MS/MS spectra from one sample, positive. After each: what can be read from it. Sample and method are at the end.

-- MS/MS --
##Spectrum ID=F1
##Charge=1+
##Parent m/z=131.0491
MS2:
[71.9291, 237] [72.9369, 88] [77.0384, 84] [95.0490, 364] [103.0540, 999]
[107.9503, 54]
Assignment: Composition C9H7O+; not identified further. Possibly formed in the source. RT 5.8 min.
Fragment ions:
77.0384: C6H5+ (C3H2O lost)
103.0540: C8H7+ (CO lost)

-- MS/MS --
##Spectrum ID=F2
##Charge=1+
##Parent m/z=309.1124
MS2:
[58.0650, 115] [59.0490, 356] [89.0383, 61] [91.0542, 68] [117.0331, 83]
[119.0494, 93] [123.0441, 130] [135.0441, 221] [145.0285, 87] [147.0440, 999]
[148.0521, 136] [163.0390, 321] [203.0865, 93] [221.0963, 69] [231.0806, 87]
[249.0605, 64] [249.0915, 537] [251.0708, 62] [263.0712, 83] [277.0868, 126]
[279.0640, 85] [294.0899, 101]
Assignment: Composition C19H17O4+; not identified further. RT 5.9 min.
Fragment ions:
59.0490: C3H7O+
89.0383: C7H5+
91.0542: C7H7+
117.0331: C8H5O+
119.0494: C8H7O+
123.0441: C7H7O2+
135.0441: C8H7O2+
145.0285: C9H5O2+
147.0440: C9H7O2+
148.0521: C9H8O2+•
163.0390: C9H7O3+
221.0963: C16H13O+ (C3H4O3 lost)
231.0806: C17H11O+ (C2H6O3 lost)
251.0708: C16H11O3+ (C3H6O lost)
279.0640: C17H11O4+ (C2H6 lost)

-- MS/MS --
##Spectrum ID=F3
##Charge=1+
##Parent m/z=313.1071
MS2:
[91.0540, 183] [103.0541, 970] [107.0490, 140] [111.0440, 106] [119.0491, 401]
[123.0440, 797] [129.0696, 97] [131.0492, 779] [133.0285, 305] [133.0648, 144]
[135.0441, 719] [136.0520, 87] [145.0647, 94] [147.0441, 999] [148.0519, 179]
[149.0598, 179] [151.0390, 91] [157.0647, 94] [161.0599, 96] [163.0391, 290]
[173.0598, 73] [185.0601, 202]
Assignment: Composition C18H17O5+; not identified further. RT 5.7 min.
Fragment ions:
91.0540: C7H7+
103.0541: C8H7+
107.0490: C7H7O+
111.0440: C6H7O2+
119.0491: C8H7O+
123.0440: C7H7O2+
129.0696: C10H9+
131.0492: C9H7O+
133.0285: C8H5O2+
133.0648: C9H9O+
135.0441: C8H7O2+
145.0647: C10H9O+
147.0441: C9H7O2+
148.0519: C9H8O2+•
149.0598: C9H9O2+
151.0390: C8H7O3+
157.0647: C11H9O+
161.0599: C10H9O2+
163.0391: C9H7O3+
173.0598: C11H9O2+
185.0601: C12H9O2+

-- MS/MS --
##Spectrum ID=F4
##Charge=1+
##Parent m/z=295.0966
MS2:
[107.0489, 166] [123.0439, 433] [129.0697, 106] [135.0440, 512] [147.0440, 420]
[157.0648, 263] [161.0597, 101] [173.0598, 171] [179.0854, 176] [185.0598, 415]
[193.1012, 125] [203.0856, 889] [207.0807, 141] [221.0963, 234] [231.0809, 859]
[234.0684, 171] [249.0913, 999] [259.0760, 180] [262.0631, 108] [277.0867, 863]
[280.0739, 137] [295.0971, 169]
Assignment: Composition C18H15O4+; not identified further. RT 5.8 min.
Fragment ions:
107.0489: C7H7O+
123.0439: C7H7O2+
129.0697: C10H9+
135.0440: C8H7O2+
147.0440: C9H7O2+
157.0648: C11H9O+
161.0597: C10H9O2+
173.0598: C11H9O2+
179.0854: C14H11+
185.0598: C12H9O2+
193.1012: C15H13+
203.0856: C16H11+ (C2H4O4 lost)
207.0807: C15H11O+ (C3H4O3 lost)
221.0963: C16H13O+ (C2H2O3 lost)
231.0809: C17H11O+ (CH2O2 + H2O lost)
249.0913: C17H13O2+ (CH2O2 lost)
295.0971: C18H15O4+ (precursor)

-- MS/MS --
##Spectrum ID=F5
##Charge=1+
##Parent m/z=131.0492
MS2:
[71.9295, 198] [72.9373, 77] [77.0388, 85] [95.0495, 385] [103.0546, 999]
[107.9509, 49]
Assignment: Composition C9H7O+; not identified further. Possibly formed in the source. RT 5.9 min.
Fragment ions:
77.0388: C6H5+ (C3H2O lost)
103.0546: C8H7+ (CO lost)

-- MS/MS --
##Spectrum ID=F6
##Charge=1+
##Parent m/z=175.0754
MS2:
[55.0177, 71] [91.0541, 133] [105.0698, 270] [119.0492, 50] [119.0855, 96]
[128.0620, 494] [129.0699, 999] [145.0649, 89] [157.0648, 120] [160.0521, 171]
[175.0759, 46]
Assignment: Composition C11H11O2+; not identified further. RT 5.8 min.
Fragment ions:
55.0177: C3H3O+
91.0541: C7H7+ (C4H4O2 lost)
105.0698: C8H9+ (C3H2O2 lost)
119.0492: C8H7O+ (C3H4O lost)
119.0855: C9H11+ (C2O2 lost)
128.0620: C10H8+•
129.0699: C10H9+ (CH2O2 lost)
145.0649: C10H9O+ (CH2O lost)
157.0648: C11H9O+ (H2O lost)
160.0521: C10H8O2+•
175.0759: C11H11O2+ (precursor)

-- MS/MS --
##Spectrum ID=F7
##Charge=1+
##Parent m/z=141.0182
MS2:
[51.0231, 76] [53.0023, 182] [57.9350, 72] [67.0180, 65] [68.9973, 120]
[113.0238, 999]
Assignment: Likely formula C6H4O4 ([M+H]+, ion C6H5O4+). RT 5.6 min.
Chance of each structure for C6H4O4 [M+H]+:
3,5-dihydroxycyclohexa-3,5-diene-1,2-dione, O=C1C=C(O)C=C(O)C1=O 24%
4-hydroxy-2-oxopyran-3-carbaldehyde, O=Cc1c(O)ccoc1=O 14%
3-hydroxy-4-oxopyran-2-carbaldehyde, O=Cc1occc(=O)c1O 4%
other 58%
Fragment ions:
51.0231: C4H3+ (C2H2O4 lost)
53.0023: C3HO+ (C3H4O3 lost)
67.0180: C4H3O+ (C2H2O3 lost)
68.9973: C3HO2+ (C3H4O2 lost)
113.0238: C5H5O3+ (CO lost)

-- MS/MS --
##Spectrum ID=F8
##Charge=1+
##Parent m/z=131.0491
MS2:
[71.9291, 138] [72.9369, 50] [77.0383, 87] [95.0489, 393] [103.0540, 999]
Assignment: Composition C9H7O+; not identified further. RT 6.0 min.
Fragment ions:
77.0383: C6H5+ (C3H2O lost)
103.0540: C8H7+ (CO lost)

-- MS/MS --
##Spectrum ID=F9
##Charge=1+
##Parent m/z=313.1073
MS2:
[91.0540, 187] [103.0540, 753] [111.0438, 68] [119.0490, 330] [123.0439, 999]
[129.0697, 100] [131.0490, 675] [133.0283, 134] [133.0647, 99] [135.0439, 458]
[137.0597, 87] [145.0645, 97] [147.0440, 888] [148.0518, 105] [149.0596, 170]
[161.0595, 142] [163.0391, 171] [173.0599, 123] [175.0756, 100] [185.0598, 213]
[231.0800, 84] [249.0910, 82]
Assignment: Composition C18H17O5+; not identified further. RT 5.9 min.
Fragment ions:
91.0540: C7H7+
103.0540: C8H7+
111.0438: C6H7O2+
119.0490: C8H7O+
123.0439: C7H7O2+
129.0697: C10H9+
131.0490: C9H7O+
133.0283: C8H5O2+
133.0647: C9H9O+
135.0439: C8H7O2+
137.0597: C8H9O2+
145.0645: C10H9O+
147.0440: C9H7O2+
148.0518: C9H8O2+•
149.0596: C9H9O2+
161.0595: C10H9O2+
163.0391: C9H7O3+
173.0599: C11H9O2+
175.0756: C11H11O2+
185.0598: C12H9O2+
231.0800: C17H11O+ (CH6O4 lost)
249.0910: C17H13O2+ (CH2O2 + H2O lost)

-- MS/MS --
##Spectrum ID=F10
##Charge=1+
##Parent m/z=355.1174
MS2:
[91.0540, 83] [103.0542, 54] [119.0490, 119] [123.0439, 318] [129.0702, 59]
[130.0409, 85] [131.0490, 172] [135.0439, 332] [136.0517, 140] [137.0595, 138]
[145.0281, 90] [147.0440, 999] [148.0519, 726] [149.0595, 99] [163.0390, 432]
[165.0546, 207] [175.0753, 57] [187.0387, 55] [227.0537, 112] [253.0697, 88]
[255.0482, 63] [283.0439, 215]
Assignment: Likely formula C20H18O6 ([M+H]+, ion C20H19O6+). RT 6.0 min.
Fragment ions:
91.0540: C7H7+
103.0542: C8H7+
119.0490: C8H7O+
123.0439: C7H7O2+
129.0702: C10H9+
131.0490: C9H7O+
135.0439: C8H7O2+
136.0517: C8H8O2+•
137.0595: C8H9O2+
145.0281: C9H5O2+
147.0440: C9H7O2+
148.0519: C9H8O2+•
149.0595: C9H9O2+
163.0390: C9H7O3+
165.0546: C9H9O3+
175.0753: C11H11O2+
187.0387: C11H7O3+
227.0537: C10H11O6+
253.0697: C12H13O6+

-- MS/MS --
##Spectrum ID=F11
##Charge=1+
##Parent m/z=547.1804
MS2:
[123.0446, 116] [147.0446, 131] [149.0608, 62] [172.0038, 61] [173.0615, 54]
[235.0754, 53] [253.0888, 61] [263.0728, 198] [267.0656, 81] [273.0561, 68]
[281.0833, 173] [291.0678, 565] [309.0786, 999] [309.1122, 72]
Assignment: Not annotated. RT 5.8 min.

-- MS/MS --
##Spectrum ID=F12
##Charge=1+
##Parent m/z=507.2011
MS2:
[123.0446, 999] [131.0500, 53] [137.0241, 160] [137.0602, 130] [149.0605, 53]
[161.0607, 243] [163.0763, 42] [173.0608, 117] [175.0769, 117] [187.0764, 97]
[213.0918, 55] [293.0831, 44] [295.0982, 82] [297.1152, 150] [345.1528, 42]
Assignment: Not annotated. RT 6.0 min.

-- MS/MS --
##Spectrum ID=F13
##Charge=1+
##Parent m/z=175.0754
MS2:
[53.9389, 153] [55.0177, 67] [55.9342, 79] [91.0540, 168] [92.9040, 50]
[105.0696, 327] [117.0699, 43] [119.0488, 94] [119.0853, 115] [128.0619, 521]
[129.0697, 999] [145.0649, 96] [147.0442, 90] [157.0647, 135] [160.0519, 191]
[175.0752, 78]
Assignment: Composition C11H11O2+; not identified further. RT 5.6 min.
Fragment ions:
55.0177: C3H3O+
91.0540: C7H7+ (C4H4O2 lost)
105.0696: C8H9+ (C3H2O2 lost)
117.0699: C9H9+ (C2H2O2 lost)
119.0488: C8H7O+ (C3H4O lost)
119.0853: C9H11+ (C2O2 lost)
128.0619: C10H8+•
129.0697: C10H9+ (CH2O2 lost)
145.0649: C10H9O+ (CH2O lost)
147.0442: C9H7O2+ (C2H4 lost)
157.0647: C11H9O+ (H2O lost)
160.0519: C10H8O2+•
175.0752: C11H11O2+ (precursor)

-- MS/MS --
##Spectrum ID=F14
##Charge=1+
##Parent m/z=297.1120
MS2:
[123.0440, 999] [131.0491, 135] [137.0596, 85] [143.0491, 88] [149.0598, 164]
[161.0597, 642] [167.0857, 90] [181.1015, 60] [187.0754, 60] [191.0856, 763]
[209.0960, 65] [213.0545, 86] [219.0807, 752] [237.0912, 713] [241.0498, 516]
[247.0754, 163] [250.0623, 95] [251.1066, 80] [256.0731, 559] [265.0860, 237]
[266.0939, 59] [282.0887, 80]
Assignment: Composition C18H17O4+; not identified further. RT 5.6 min.
Fragment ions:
123.0440: C7H7O2+
131.0491: C9H7O+
137.0596: C8H9O2+
143.0491: C10H7O+
149.0598: C9H9O2+
161.0597: C10H9O2+
167.0857: C13H11+
181.1015: C14H13+
187.0754: C12H11O2+
191.0856: C15H11+
209.0960: C15H13O+ (C3H4O3 lost)
213.0545: C13H9O3+ (C5H8O lost)
219.0807: C16H11O+ (C2H6O3 lost)
237.0912: C16H13O2+ (C2H4O2 lost)
241.0498: C14H9O4+ (C4H8 lost)
247.0754: C17H11O2+ (CH6O2 lost)
251.1066: C17H15O2+ (CH2O2 lost)
256.0731: C15H12O4+•
265.0860: C17H13O3+ (CH4O lost)

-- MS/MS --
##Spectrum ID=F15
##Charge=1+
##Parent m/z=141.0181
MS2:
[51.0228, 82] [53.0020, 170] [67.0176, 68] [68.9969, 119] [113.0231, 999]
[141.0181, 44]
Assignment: Composition C6H5O4+; not identified further. RT 5.7 min.
Fragment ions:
51.0228: C4H3+ (C2H2O4 lost)
53.0020: C3HO+ (C3H4O3 lost)
67.0176: C4H3O+ (C2H2O3 lost)
68.9969: C3HO2+ (C3H4O2 lost)
113.0231: C5H5O3+ (CO lost)
141.0181: C6H5O4+ (precursor)

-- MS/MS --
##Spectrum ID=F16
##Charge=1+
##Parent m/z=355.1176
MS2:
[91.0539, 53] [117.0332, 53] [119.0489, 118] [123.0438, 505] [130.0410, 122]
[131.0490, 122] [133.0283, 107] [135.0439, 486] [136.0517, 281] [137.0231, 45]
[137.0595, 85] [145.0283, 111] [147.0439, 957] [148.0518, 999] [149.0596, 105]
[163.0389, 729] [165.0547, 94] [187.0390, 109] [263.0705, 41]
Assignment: Likely formula C20H18O6 ([M+H]+, ion C20H19O6+). RT 5.9 min.
Fragment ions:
91.0539: C7H7+
117.0332: C8H5O+
119.0489: C8H7O+
123.0438: C7H7O2+
130.0410: C9H6O+•
131.0490: C9H7O+
133.0283: C8H5O2+
135.0439: C8H7O2+
136.0517: C8H8O2+•
137.0231: C7H5O3+
137.0595: C8H9O2+
145.0283: C9H5O2+
147.0439: C9H7O2+
148.0518: C9H8O2+•
149.0596: C9H9O2+
163.0389: C9H7O3+
165.0547: C9H9O3+
187.0390: C11H7O3+
263.0705: C17H11O3+ (C3H8O3 lost)

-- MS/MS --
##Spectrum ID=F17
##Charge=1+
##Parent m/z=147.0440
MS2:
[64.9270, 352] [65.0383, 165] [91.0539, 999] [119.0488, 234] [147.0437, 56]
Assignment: Composition C9H7O2+; not identified further. RT 6.0 min.
Fragment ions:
65.0383: C5H5+ (C4H2O2 lost)
91.0539: C7H7+ (C2O2 lost)
119.0488: C8H7O+ (CO lost)
147.0437: C9H7O2+ (precursor)

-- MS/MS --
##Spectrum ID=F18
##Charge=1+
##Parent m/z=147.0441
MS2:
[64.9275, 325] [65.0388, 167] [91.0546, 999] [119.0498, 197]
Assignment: Composition C9H7O2+; not identified further. RT 5.9 min.
Fragment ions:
65.0388: C5H5+ (C4H2O2 lost)
91.0546: C7H7+ (C2O2 lost)
119.0498: C8H7O+ (CO lost)

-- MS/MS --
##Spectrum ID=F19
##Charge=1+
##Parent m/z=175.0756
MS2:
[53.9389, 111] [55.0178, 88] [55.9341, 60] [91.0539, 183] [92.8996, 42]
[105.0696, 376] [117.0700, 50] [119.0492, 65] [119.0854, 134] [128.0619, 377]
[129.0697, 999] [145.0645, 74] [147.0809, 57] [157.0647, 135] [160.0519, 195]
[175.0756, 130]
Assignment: Composition C11H11O2+; not identified further. RT 5.9 min.
Fragment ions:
55.0178: C3H3O+
91.0539: C7H7+ (C4H4O2 lost)
105.0696: C8H9+ (C3H2O2 lost)
117.0700: C9H9+ (C2H2O2 lost)
119.0492: C8H7O+ (C3H4O lost)
119.0854: C9H11+ (C2O2 lost)
128.0619: C10H8+•
129.0697: C10H9+ (CH2O2 lost)
145.0645: C10H9O+ (CH2O lost)
147.0809: C10H11O+ (CO lost)
157.0647: C11H9O+ (H2O lost)
160.0519: C10H8O2+•
175.0756: C11H11O2+ (precursor)

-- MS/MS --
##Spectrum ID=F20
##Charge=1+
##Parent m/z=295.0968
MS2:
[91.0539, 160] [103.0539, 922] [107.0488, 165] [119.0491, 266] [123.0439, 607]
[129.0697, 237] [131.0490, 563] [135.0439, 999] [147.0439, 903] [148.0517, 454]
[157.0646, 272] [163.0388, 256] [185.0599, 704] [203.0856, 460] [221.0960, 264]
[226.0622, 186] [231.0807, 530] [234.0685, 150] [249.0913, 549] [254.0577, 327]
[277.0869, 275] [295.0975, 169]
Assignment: Composition C18H15O4+; not identified further. RT 5.9 min.
Fragment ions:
91.0539: C7H7+
103.0539: C8H7+
107.0488: C7H7O+
119.0491: C8H7O+
123.0439: C7H7O2+
129.0697: C10H9+
131.0490: C9H7O+
135.0439: C8H7O2+
147.0439: C9H7O2+
148.0517: C9H8O2+•
157.0646: C11H9O+
163.0388: C9H7O3+
185.0599: C12H9O2+
203.0856: C16H11+ (C2H4O4 lost)
221.0960: C16H13O+ (C2H2O3 lost)
226.0622: C14H10O3+•
231.0807: C17H11O+ (CH2O2 + H2O lost)
249.0913: C17H13O2+ (CH2O2 lost)
254.0577: C15H10O4+•
295.0975: C18H15O4+ (precursor)

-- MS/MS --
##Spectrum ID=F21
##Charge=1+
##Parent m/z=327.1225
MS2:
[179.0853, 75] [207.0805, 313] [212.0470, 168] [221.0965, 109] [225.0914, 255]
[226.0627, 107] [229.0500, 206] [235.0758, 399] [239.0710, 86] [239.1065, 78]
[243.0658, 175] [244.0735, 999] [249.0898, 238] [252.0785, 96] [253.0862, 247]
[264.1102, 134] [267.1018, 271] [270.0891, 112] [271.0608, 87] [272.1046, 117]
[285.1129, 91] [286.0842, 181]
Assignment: Composition C19H19O5+; not identified further. RT 5.7 min.
Fragment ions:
179.0853: C14H11+
207.0805: C15H11O+
212.0470: C13H8O3+•
221.0965: C16H13O+
225.0914: C15H13O2+
226.0627: C14H10O3+•
229.0500: C13H9O4+ (C6H10O lost)
235.0758: C16H11O2+ (C3H8O3 lost)
239.1065: C16H15O2+ (C3H4O3 lost)
244.0735: C14H12O4+•
249.0898: C17H13O2+ (C2H6O3 lost)
253.0862: C16H13O3+ (C3H6O2 lost)
267.1018: C17H15O3+ (C2H4O2 lost)
272.1046: C16H16O4+•

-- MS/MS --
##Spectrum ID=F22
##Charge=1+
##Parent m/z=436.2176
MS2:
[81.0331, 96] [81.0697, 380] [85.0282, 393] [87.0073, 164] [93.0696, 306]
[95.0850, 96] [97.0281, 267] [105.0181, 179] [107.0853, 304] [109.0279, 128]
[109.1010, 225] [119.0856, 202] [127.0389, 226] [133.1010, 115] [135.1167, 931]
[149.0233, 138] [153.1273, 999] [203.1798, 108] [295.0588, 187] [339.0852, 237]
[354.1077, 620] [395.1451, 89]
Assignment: Likely formula C19H30O10 ([M+NH4]+, ion C19H34NO10+). RT 5.7 min.
Chance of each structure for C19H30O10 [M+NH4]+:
CC(C)C1=C(OC2OC(COC(=O)CC(=O)O)C(O)C(O)C2O)CC(C)(O)CC1 8%
CC(C)C1=CC(OC2OC(COC(=O)CC(=O)O)C(O)C(O)C2O)C(C)(O)CC1 7%
other 85%
Fragment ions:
81.0331: C5H5O+
81.0697: C6H9+
85.0282: C4H5O2+
87.0073: C3H3O3+
93.0696: C7H9+
95.0850: C7H11+
97.0281: C5H5O2+
105.0181: C3H5O4+
107.0853: C8H11+
109.0279: C6H5O2+
109.1010: C8H13+
119.0856: C9H11+
127.0389: C6H7O3+
133.1010: C10H13+
135.1167: C10H15+
149.0233: C8H5O3+
153.1273: C10H17O+
203.1798: C15H23+

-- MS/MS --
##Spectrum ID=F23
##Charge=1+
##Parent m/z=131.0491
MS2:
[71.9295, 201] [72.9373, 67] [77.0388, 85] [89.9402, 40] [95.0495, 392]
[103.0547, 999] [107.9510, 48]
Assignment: Composition C9H7O+; not identified further. RT 5.6 min.
Fragment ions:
77.0388: C6H5+ (C3H2O lost)
103.0547: C8H7+ (CO lost)

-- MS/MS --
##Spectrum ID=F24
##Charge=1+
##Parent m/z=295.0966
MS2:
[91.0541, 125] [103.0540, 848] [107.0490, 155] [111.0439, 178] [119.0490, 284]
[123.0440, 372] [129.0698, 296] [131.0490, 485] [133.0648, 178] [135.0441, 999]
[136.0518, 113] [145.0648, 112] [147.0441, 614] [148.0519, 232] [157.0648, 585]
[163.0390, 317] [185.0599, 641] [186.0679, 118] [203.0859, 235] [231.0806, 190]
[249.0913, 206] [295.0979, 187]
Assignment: Composition C18H15O4+; not identified further. RT 5.6 min.
Fragment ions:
91.0541: C7H7+
103.0540: C8H7+
107.0490: C7H7O+
111.0439: C6H7O2+
119.0490: C8H7O+
123.0440: C7H7O2+
129.0698: C10H9+
131.0490: C9H7O+
133.0648: C9H9O+
135.0441: C8H7O2+
136.0518: C8H8O2+•
145.0648: C10H9O+
147.0441: C9H7O2+
148.0519: C9H8O2+•
157.0648: C11H9O+
163.0390: C9H7O3+
185.0599: C12H9O2+
186.0679: C12H10O2+•
203.0859: C16H11+ (C2H4O4 lost)
231.0806: C17H11O+ (CH2O2 + H2O lost)
249.0913: C17H13O2+ (CH2O2 lost)
295.0979: C18H15O4+ (precursor)

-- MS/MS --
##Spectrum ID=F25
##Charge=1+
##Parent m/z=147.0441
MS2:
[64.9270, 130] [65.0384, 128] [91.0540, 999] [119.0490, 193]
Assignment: Composition C9H7O2+; not identified further. RT 5.7 min.
Fragment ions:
65.0384: C5H5+ (C4H2O2 lost)
91.0540: C7H7+ (C2O2 lost)
119.0490: C8H7O+ (CO lost)

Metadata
Organism: Piper
Acquired on: Orbitrap ID-X
Preparation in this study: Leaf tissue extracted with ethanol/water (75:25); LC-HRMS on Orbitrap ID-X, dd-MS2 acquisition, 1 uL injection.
This injection: material: leaf; method: LC-HRMS Orbitrap ID-X, dd-MS2, 1 uL injection; extract: ethanol/water 75:25
Dataset: Piper Plants LC-HRMS Screening
